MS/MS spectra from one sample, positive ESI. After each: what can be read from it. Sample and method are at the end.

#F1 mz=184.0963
    43.017   100% C2H3O+
    55.054   13% C4H7+
    69.070   12% C5H9+
    72.081   18% C4H10N+
    79.054   9% C6H7+
    83.049   17% C5H7O+
    93.069   16% C7H9+ (loss of C2H5NO3)
    97.028   15% C5H5O2+ (loss of C4H9NO)
    97.064   39% C6H9O+ (loss of C3H5NO2)
    107.049   26% C7H7O+ (loss of C2H7NO2)
    111.079   12%
    121.065   51% C8H9O+ (loss of CH5NO2)
    124.075   17% C7H10NO+ (loss of C2H4O2)
    125.059   74% C7H9O2+ (loss of C2H5NO)
    139.075   59% C8H11O2+ (loss of CH3NO)
    141.041   13% C6H7NO3+•
    142.049   9% C6H8NO3+ (loss of C3H6)
    166.086   18% C9H12NO2+ (loss of H2O)
ID: C9H14NO3+; most likely C9H13NO3 as [M+H]+. No structure assigned. Observed at 5.4 min.
Ranked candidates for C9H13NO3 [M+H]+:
41% 3-Aipta, CC(=O)C1=C(O)C(C(C)C)NC1=O
9% chaetoglocin C, CCC1CNC(=O)C(C(C)=O)=C1O
3% 4-butanoylpiperidine-2,6-dione, CCCC(=O)C1CC(=O)NC(=O)C1
47% none of these

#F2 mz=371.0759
    180.057   6%
    254.057   13% C15H10O4+•
    256.038   6%
    267.031   10%
    281.045   30% C16H9O5+ (loss of C3H6O3)
    282.053   24% C16H10O5+•
    295.023   11%
    297.039   14% C16H9O6+ (loss of C3H6O2)
    298.046   8%
    299.058   21%
    309.040   61% C17H9O6+ (loss of C2H6O2)
    310.047   51% C17H10O6+•
    312.031   5%
    313.035   6% C16H9O7+ (loss of C3H6O)
    327.050   28% C17H11O7+ (loss of C2H4O)
    337.037   5%
    338.043   100% C18H10O7+•
    371.075   5% C19H15O8+ precursor
ID: C19H15O8+; most likely C19H14O8 as [M+H]+. No structure assigned. Observed at 6.0 min.

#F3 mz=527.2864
    72.081   6% C4H10N+
    120.080   20% C8H10N+
    136.075   14% C8H10NO+
    219.149   2%
    233.821   3%
    235.144   74% C13H19N2O2+
    236.143   4%
    263.138   32% C14H19N2O3+
    265.155   100% C14H21N2O3+
    266.159   5%
    275.098   7% C9H15N4O6+
    283.143   13% C17H19N2O2+
    311.138   17% C18H19N2O3+
    365.187   2%
    410.208   4% C23H28N3O4+
    428.217   15% C23H30N3O5+ (loss of C5H9NO)
    509.276   3%
    527.287   12% C28H39N4O6+ precursor
ID: C28H39N4O6+; most likely C28H38N4O6 as [M+H]+. No structure assigned. Likely class: Polypeptides. Observed at 6.1 min.
Ranked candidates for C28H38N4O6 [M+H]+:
19% CC(C)C(N)C(=O)NC(Cc1ccc(O)cc1)C(=O)NC(Cc1ccccc1)C(=O)NC(C(=O)O)C(C)C (in silico)
81% none of these

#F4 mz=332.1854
    83.049   100% C5H7O+
    136.074   12% C8H10NO+
    151.111   3%
    165.056   2%
    175.066   2%
    182.081   20% C9H12NO3+
    218.118   2%
    219.121   3%
    268.139   3%
    318.745   3%
    332.185   6% C19H26NO4+ precursor
ID: Composition C19H26NO4+; not identified further. Observed at 6.1 min.

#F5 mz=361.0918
    43.017   6%
    187.037   8%
    209.057   9%
    227.034   6% C13H7O4+
    227.068   10%
    229.050   9% C13H9O4+
    237.052   5%
    241.049   8% C14H9O4+
    255.029   7%
    255.062   9%
    257.044   15% C14H9O5+
    267.029   10%
    269.044   27% C15H9O5+ (loss of C3H8O3)
    279.064   7% C17H11O4+ (loss of CH6O4)
    285.039   100% C15H9O6+ (loss of C3H8O2)
    297.038   15% C16H9O6+ (loss of C2H8O2)
    310.047   12% C17H10O6+•
    325.070   19% C18H13O6+ (loss of 2 H2O)
ID: Level 3: C18H16O8 | [M+H]+ | OCC=C(CO)c1c(O)cc2c(O)c3cc(O)cc(O)c3c(O)c2c1O or isomer. Observed at 6.1 min.

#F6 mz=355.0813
    209.059   24% C14H9O2+
    210.066   20% C14H10O2+•
    212.046   27% C13H8O3+•
    224.047   28% C14H8O3+•
    238.063   87% C15H10O3+•
    255.065   98% C15H11O4+
    265.048   13% C16H9O4+ (loss of C3H6O3)
    266.057   100% C16H10O4+•
    267.063   14%
    283.060   44% C16H11O5+ (loss of C3H4O2)
    284.069   14% C16H12O5+•
    285.075   64% C16H13O5+ (loss of C3H2O2)
    293.044   13% C17H9O5+ (loss of C2H6O2)
    294.050   14% C17H10O5+•
    295.061   15% C17H11O5+ (loss of C2H4O2)
    297.038   14% C16H9O6+ (loss of C3H6O)
    299.091   56% C17H15O5+ (loss of C2O2)
    311.055   27% C17H11O6+ (loss of C2H4O)
ID: C19H15O7+; most likely C19H14O7 as [M+H]+. No structure assigned. Observed at 6.4 min.

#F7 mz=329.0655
    255.064   2%
    282.051   17% C16H10O5+•
    283.060   19% C16H11O5+ (loss of CH2O2)
    301.072   2%
    311.055   100% C17H11O6+ (loss of H2O)
    329.065   18% C17H13O7+ precursor
ID: C17H13O7+; most likely C17H12O7 as [M+H]+. No structure assigned. Observed at 6.4 min.
Ranked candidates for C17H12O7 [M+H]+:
16% Aflatoxin Q1, COc1cc2c(c3oc(=O)c4c(c13)C(O)CC4=O)C1C=COC1O2
5% aflatoxin G1, COc1cc2c(c3oc(=O)c4c(c13)CCOC4=O)C1C=COC1O2
4% Aflatoxin M1, COc1cc2c(c3oc(=O)c4c(c13)CCC4=O)C1(O)C=COC1O2
75% none of these

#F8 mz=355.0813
    181.065   7% C13H9O+
    209.060   6% C14H9O2+
    210.067   5%
    237.054   12% C15H9O3+
    238.062   15% C15H10O3+•
    240.042   7%
    265.050   25% C16H9O4+ (loss of C3H6O3)
    266.057   30% C16H10O4+•
    279.029   37%
    281.045   13% C16H9O5+ (loss of C3H6O2)
    283.060   16% C16H11O5+ (loss of C3H4O2)
    293.045   100% C17H9O5+ (loss of C2H6O2)
    294.053   58% C17H10O5+•
    296.032   7%
    311.055   37% C17H11O6+ (loss of C2H4O)
    321.039   6%
    322.048   99% C18H10O6+•
    340.057   5%
ID: C19H15O7+; most likely C19H14O7 as [M+H]+. No structure assigned. Observed at 6.7 min.

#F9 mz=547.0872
    245.043   14% C13H9O5+
    273.038   2%
    274.047   100% C14H10O6+•
    275.054   4% C14H11O6+
    287.055   3%
    455.075   5% C26H15O8+ (loss of C2H4O4)
    473.087   25% C26H17O9+ (loss of C2H2O3)
    483.072   16% C27H15O9+ (loss of CH2O2 + H2O)
    487.065   3%
    501.082   21% C27H17O10+ (loss of CH2O2)
    511.066   7% C28H15O10+ (loss of 2 H2O)
    512.072   2%
    529.076   21% C28H17O11+ (loss of H2O)
    547.087   15% C28H19O12+ precursor
ID: Composition C28H19O12+; not identified further. Likely class: Naphthopyrans. Observed at 7.0 min.

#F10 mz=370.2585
    43.053   21%
    55.054   21% C4H7+
    74.023   100% C2H4NO2+
    79.054   19% C6H7+
    83.048   17% C5H7O+
    83.085   16% C6H11+
    104.034   34% C3H6NO3+
    109.102   73% C8H13+
    119.086   18% C9H11+
    133.099   24%
    135.079   16%
    135.117   24% C10H15+
    146.045   19% C5H8NO4+
    159.116   22% C12H15+
    179.038   18%
    182.081   22% C9H12NO3+
    334.240   22%
    352.248   33% C20H34NO4+ (loss of H2O)
ID: Composition C20H36NO5+; not identified further. Observed at 7.1 min.

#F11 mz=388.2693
    43.054   8% C3H7+
    46.028   8% CH4NO+
    55.054   13% C4H7+
    57.069   13% C4H9+
    58.028   13% C2H4NO+
    60.044   28% C2H6NO+
    67.053   24% C5H7+
    69.070   20% C5H9+
    74.024   100% C2H4NO2+
    79.054   21% C6H7+
    81.069   21% C6H9+
    93.069   14% C7H9+
    95.085   21% C7H11+
    104.034   9% C3H6NO3+
    105.069   9% C8H9+
    109.101   8% C8H13+
    121.100   10% C9H13+
    131.085   8% C10H11+
ID: Level 3: related to the [M+H-H2O]+ ion of 4-acetyloxy-2-amino-3,5,14-trihydroxyicos-6-enoic acid, CCCCCCC(O)CCCCCCC=CC(O)C(OC(C)=O)C(O)C(N)C(=O)O, with -C2H2 (-26.0157 Da). (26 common, 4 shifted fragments) Ion formula C20H38NO6+. Treat the relationship as a lead only. Observed at 7.1 min.

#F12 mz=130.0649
    44.990   2%
    51.023   5% C4H3+ (loss of C5H5N)
    54.946   1%
    59.060   4%
    77.038   43% C6H5+ (loss of C3H3N)
    102.047   4%
    103.054   52% C8H7+ (loss of HCN)
    128.048   7%
    130.065   100% C9H8N+ precursor
ID: Composition C9H8N+; not identified further. Observed at 7.1 min.

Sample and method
Source: Aspergillus section Flavi
Acquired on: Agilent Quadrupole Time-of-Flight LC/MS
Study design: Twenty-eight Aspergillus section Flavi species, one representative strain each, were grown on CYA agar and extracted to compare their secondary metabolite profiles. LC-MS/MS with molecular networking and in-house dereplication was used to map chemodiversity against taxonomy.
Preparation in this study: Three-point inoculation on CYA, 7 days at 25 C in the dark; plugs extracted with isopropanol:ethyl acetate (1:3) with 1% formic acid, sonicated, dried, redissolved in methanol; Agilent QTOF LC-MS/MS, positive ESI.
This injection: extract: isopropanol:ethyl acetate (1:3) with 1% formic acid; medium: Czapek yeast agar (CYA); time: 7 days; material: agar culture plugs
Project: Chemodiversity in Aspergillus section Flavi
